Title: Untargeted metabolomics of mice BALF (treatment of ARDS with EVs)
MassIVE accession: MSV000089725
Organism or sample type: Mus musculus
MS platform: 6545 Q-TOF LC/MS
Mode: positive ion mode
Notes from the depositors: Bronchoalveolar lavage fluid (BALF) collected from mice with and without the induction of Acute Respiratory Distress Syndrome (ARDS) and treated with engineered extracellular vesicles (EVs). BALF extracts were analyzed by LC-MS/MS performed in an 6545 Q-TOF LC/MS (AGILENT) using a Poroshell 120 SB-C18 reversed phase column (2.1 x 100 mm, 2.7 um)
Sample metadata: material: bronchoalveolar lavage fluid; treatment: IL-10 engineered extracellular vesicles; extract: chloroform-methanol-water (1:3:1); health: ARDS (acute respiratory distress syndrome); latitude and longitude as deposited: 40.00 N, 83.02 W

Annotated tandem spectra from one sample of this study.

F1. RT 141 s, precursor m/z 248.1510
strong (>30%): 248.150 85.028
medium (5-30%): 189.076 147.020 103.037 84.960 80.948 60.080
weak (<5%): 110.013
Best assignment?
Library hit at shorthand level: CAR 4:0;O | C11H21NO5 | [M+H]+. The places of the oxygens and of any double bond are not determined. Belongs to acylcarnitine.
Peak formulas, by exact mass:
- 60.080 C3H10N+
- 85.028 C4H5O2+
- 189.076 C8H13O5+ (loss of C3H9N)
- 248.150 precursor

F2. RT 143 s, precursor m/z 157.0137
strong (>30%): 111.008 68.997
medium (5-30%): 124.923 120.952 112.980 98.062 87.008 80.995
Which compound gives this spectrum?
C6H5O5+; most likely C6H4O5 as [M+H]+. No structure assigned.
Candidates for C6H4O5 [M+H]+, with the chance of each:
- 4-hydroxy-6-oxopyran-2-carboxylic acid, O=C(O)c1cc(O)cc(=O)o1 9%
- 2-hydroxy-6-oxopyran-4-carboxylic acid, O=C(O)c1cc(O)oc(=O)c1 9%
- 4-hydroxy-6-oxopyran-3-carboxylic acid, O=C(O)c1coc(=O)cc1O 6%
- none of these 76%
Peak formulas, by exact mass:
- 68.997 C3HO2+ (loss of C3H4O3)
- 87.008 C3H3O3+ (loss of C3H2O2)
- 111.008 C5H3O3+ (loss of CH2O2)

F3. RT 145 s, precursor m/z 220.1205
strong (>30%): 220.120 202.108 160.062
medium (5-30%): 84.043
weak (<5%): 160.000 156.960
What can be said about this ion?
C10H14N5O+; most likely C10H13N5O as [M+H]+. No structure assigned. Likely class: Imidazopyrimidines.
Candidates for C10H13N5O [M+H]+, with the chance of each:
- Zeatin, CC(=CCNc1nc[nH]c2ncnc1-2)CO 43%
- 1-(6-amino-7H-purin-2-yl)-3-methylbut-2-en-1-ol, CC(C)=CC(O)c1nc(N)c2[nH]cnc2n1 10%
- C=C(C)C(O)CNc1ncnc2nc[nH]c12 (in silico) 4%
- CC(C)C1Nc2c3ncnc-3ncn2C1O (in silico) 3%
- none of these 40%
Peak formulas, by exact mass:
- 160.062 C7H6N5+ (loss of C3H8O)
- 202.108 C10H12N5+ (loss of H2O)
- 220.120 precursor

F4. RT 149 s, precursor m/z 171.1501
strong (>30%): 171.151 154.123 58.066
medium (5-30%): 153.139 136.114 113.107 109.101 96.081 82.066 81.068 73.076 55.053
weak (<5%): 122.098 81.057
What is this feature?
C9H19N2O+; most likely C9H18N2O as [M+H]+. No structure assigned.
Candidates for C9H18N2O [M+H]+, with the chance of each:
- CC1(C)CC(=NO)CC(C)(C)N1 38%
- none of these 62%
Peak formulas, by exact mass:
- 55.053 C4H7+
- 58.066 C3H8N+
- 73.076 C3H9N2+ (loss of C6H10O)
- 82.066 C5H8N+ (loss of C4H11NO)
- 96.081 C6H10N+ (loss of C3H9NO)
- 109.101 C8H13+ (loss of CH6N2O)
- 113.107 C6H13N2+ (loss of C3H6O)
- 122.098 C8H12N+ (loss of CH7NO)
- 153.139 C9H17N2+ (loss of H2O)
- 154.123 C9H16NO+ (loss of NH3)
- 171.151 precursor

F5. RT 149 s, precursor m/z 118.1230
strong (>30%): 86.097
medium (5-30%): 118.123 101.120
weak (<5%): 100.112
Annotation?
Composition C6H16NO+; not identified further.
Candidates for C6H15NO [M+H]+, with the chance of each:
- N,N-diethylethanamine oxide, CC[N+]([O-])(CC)CC 34%
- none of these 66%
Peak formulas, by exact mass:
- 86.097 C5H12N+ (loss of CH4O)
- 100.112 C6H14N+ (loss of H2O)
- 118.123 precursor

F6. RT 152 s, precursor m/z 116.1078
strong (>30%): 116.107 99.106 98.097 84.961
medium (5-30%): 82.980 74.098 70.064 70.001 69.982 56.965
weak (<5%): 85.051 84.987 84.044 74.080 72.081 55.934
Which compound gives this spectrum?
Composition C6H14NO+; not identified further.
Peak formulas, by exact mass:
- 70.064 C4H8N+ (loss of C2H6O)
- 72.081 C4H10N+ (loss of C2H4O)
- 74.098 C4H12N+ (loss of C2H2O)
- 98.097 C6H12N+ (loss of H2O)
- 116.107 precursor

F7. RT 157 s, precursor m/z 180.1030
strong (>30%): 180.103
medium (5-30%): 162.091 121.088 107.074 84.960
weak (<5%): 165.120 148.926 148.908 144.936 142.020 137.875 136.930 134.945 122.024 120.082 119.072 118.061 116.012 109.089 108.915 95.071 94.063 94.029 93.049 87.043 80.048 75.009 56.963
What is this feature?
C10H14NO2+; most likely C10H13NO2 as [M+H]+. No structure assigned.
Candidates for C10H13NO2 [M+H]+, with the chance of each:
- Sulcatin, Cc1cc[n+](C)cc1CCC(=O)[O-] 7%
- CC(C)c1ccnc(C(=O)CO)c1 (in silico) 4%
- none of these 89%
Peak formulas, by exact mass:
- 80.048 C5H6N+
- 87.043 C4H7O2+ (loss of C6H7N)
- 94.029 C5H4NO+ (loss of C5H10O)
- 120.082 C8H10N+ (loss of C2H4O2)
- 122.024 C6H4NO2+ (loss of C4H10)
- 162.091 C10H12NO+ (loss of H2O)
- 180.103 precursor

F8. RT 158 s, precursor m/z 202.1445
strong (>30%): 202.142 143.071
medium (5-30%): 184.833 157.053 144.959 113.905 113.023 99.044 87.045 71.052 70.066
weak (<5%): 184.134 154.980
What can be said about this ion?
Composition C10H20NO3+; not identified further.
Peak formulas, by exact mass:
- 70.066 C4H8N+
- 87.045 C4H7O2+
- 99.044 C5H7O2+
- 143.071 C7H11O3+ (loss of C3H9N)
- 184.134 C10H18NO2+ (loss of H2O)
- 202.142 precursor

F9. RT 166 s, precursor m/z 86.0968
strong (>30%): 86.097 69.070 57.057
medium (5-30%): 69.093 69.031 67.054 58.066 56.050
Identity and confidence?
C5H12N+; most likely C5H11N as [M+H]+. No structure assigned.
Peak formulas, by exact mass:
- 56.050 C3H6N+ (loss of C2H6)
- 58.066 C3H8N+ (loss of C2H4)
- 69.070 C5H9+ (loss of NH3)
- 86.097 precursor

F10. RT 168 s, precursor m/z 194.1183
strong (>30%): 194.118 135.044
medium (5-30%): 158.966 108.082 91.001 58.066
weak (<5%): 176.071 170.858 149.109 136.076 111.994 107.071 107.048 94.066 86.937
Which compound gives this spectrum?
C11H16NO2+; most likely C11H15NO2 as [M+H]+. No structure assigned.
Peak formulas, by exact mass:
- 58.066 C3H8N+
- 94.066 C6H8N+
- 107.048 C7H7O+ (loss of C4H9NO)
- 108.082 C7H10N+ (loss of C4H6O2)
- 135.044 C8H7O2+ (loss of C3H9N)
- 136.076 C8H10NO+ (loss of C3H6O)
- 194.118 precursor

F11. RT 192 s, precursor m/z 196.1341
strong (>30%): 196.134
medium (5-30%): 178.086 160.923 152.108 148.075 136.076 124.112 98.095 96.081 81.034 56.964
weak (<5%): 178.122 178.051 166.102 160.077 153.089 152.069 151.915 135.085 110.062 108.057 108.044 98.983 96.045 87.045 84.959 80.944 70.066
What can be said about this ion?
Composition C11H18NO2+; not identified further.
Peak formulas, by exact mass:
- 70.066 C4H8N+
- 81.034 C5H5O+
- 87.045 C4H7O2+
- 96.045 C5H6NO+
- 96.081 C6H10N+
- 98.095 C6H12N+ (loss of C5H6O2)
- 108.044 C6H6NO+ (loss of C5H12O)
- 110.062 C6H8NO+ (loss of C5H10O)
- 124.112 C8H14N+ (loss of C3H4O2)
- 136.076 C8H10NO+ (loss of C3H8O)
- 148.075 C9H10NO+ (loss of C2H8O)
- 152.108 C9H14NO+ (loss of C2H4O)
- 178.122 C11H16NO+ (loss of H2O)
- 196.134 precursor

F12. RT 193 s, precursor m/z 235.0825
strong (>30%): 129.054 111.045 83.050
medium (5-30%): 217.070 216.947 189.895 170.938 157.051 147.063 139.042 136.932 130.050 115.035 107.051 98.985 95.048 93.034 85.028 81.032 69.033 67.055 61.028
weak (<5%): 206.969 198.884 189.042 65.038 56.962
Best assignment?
C9H15O7+; most likely C9H14O7 as [M+H]+. No structure assigned.
Candidates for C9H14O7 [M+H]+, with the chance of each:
- 3-acetyloxy-1,4,5-trihydroxycyclohexane-1-carboxylic acid, CC(=O)OC1CC(O)(C(=O)O)CC(O)C1O (in silico) 11%
- none of these 89%
Peak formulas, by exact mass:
- 61.028 C2H5O2+
- 65.038 C5H5+
- 67.055 C5H7+
- 69.033 C4H5O+
- 81.032 C5H5O+
- 83.050 C5H7O+
- 85.028 C4H5O2+
- 93.034 C6H5O+
- 95.048 C6H7O+
- 111.045 C6H7O2+
- 129.054 C6H9O3+
- 157.051 C7H9O4+ (loss of C2H6O3)
- 217.070 C9H13O6+ (loss of H2O)

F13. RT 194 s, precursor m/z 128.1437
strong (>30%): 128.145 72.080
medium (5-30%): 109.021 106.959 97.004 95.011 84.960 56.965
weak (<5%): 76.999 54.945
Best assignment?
C8H18N+; most likely C8H17N as [M+H]+. No structure assigned.
Peak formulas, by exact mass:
- 72.080 C4H10N+ (loss of C4H8)
- 128.145 precursor

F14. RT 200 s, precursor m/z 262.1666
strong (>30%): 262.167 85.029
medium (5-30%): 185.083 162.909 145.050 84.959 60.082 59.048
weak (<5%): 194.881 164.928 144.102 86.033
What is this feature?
acylcarnitine; CAR 5:0;O; C12H23NO5; [M+H]+. The places of the oxygens and of any double bond are not determined.
Peak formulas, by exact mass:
- 59.048 C3H7O+
- 60.082 C3H10N+
- 85.029 C4H5O2+
- 144.102 C7H14NO2+
- 145.050 C6H9O4+
- 185.083 C9H13O4+ (loss of C3H11NO)
- 262.167 precursor

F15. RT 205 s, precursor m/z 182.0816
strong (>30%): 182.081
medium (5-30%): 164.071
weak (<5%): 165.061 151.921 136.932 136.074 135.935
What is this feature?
C9H12NO3+; most likely C9H11NO3 as [M+H]+. No structure assigned.
Peak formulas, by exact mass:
- 164.071 C9H10NO2+ (loss of H2O)
- 182.081 precursor

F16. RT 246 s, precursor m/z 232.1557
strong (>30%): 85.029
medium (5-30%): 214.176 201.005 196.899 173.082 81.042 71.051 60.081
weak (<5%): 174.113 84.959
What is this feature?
Lipid: CAR 4:0 (C11H21NO4, [M+H]+).
Peak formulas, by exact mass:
- 60.081 C3H10N+
- 85.029 C4H5O2+
- 173.082 C8H13O4+ (loss of C3H9N)
- 174.113 C8H16NO3+ (loss of C3H6O)

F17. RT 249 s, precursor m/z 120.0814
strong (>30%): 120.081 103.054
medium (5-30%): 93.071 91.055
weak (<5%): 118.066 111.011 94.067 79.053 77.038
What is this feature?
Composition C8H10N+; not identified further.
Peak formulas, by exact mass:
- 77.038 C6H5+ (loss of C2H5N)
- 79.053 C6H7+ (loss of C2H3N)
- 91.055 C7H7+ (loss of CH3N)
- 93.071 C7H9+ (loss of HCN)
- 103.054 C8H7+ (loss of NH3)
- 120.081 precursor

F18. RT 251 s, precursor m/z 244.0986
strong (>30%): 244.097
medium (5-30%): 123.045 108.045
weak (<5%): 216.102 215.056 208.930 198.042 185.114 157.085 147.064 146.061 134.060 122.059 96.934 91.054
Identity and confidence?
C14H14NO3+; most likely C14H13NO3 as [M+H]+. No structure assigned.
Peak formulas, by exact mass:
- 91.054 C7H7+
- 108.045 C6H6NO+
- 122.059 C7H8NO+
- 123.045 C7H7O2+
- 134.060 C8H8NO+
- 146.061 C9H8NO+ (loss of C5H6O2)
- 216.102 C13H14NO2+ (loss of CO)
- 244.097 precursor
